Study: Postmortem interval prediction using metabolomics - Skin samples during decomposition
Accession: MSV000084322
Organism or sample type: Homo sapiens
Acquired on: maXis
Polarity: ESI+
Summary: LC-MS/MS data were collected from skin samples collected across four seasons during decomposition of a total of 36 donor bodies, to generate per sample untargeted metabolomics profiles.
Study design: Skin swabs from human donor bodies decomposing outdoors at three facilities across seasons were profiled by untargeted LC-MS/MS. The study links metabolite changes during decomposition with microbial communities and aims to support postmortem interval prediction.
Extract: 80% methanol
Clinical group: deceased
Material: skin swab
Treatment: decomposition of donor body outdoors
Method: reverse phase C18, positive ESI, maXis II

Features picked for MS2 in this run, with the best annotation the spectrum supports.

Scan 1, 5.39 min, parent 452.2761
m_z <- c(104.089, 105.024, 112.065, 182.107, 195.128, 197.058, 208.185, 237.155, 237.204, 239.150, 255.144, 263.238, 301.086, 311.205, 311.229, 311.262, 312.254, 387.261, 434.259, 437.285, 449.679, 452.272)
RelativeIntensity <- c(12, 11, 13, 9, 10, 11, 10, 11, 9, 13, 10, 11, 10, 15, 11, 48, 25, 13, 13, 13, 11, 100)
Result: Lipid: LPE 16:1 (C21H42NO7P, [M+H]+). Double-bond position and branching are not determined.
Assigned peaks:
- 263.238 C18H31O+
- 311.262 C19H35O3+
- 312.254 C18H34NO3+

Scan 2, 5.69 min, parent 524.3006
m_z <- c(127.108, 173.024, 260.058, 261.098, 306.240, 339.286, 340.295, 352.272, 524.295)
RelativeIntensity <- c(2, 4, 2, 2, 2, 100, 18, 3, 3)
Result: The ion is C24H47NO9P+. Class: Glycerophospholipids.
Assigned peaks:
- 339.286 C21H39O3+
- 524.295 precursor

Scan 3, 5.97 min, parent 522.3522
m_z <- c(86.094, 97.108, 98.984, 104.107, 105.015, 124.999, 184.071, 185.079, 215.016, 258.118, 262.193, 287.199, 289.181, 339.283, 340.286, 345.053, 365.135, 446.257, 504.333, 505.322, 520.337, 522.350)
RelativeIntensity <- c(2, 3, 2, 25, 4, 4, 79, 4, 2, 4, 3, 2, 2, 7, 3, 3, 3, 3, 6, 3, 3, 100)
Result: LPC 18:1, C26H52NO7P, [M+H]+; lysophosphatidylcholine by its class-specific fragments. The chain is known only by its carbons and double bonds.
Assigned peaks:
- 104.107 C5H14NO+
- 124.999 C2H6O4P+
- 185.079 C9H13O4+
- 522.350 precursor

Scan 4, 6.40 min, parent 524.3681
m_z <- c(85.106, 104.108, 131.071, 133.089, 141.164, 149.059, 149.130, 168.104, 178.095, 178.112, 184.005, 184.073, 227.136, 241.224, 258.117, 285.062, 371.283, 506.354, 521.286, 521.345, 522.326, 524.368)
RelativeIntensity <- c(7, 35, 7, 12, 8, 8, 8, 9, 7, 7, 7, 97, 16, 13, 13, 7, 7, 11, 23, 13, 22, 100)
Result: LPC 18:0, C26H54NO7P, [M+H]+; lysophosphatidylcholine by its class-specific fragments. Branching and the place of the chain on the backbone are not determined.
Assigned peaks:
- 104.108 C5H14NO+
- 131.071 C6H11O3+
- 141.164 C10H21+
- 149.059 C9H9O2+
- 168.104 C9H14NO2+
- 184.073 C5H15NO4P+
- 524.368 precursor

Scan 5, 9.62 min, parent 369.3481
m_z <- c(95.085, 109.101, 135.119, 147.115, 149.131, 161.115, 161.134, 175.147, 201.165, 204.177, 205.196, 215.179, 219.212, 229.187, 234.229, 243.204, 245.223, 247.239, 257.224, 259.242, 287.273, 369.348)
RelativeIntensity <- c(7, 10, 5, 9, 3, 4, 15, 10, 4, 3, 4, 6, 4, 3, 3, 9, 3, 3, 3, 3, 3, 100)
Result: Tentative composition C27H45+. Class: Steroids and steroid derivatives.
Assigned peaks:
- 95.085 C7H11+
- 109.101 C8H13+
- 161.134 C12H17+
- 175.147 C13H19+
- 201.165 C15H21+
- 205.196 C15H25+
- 215.179 C16H23+
- 219.212 C16H27+
- 257.224 C19H29+
- 259.242 C19H31+
- 287.273 C21H35+ (C6H10 lost)
- 369.348 precursor
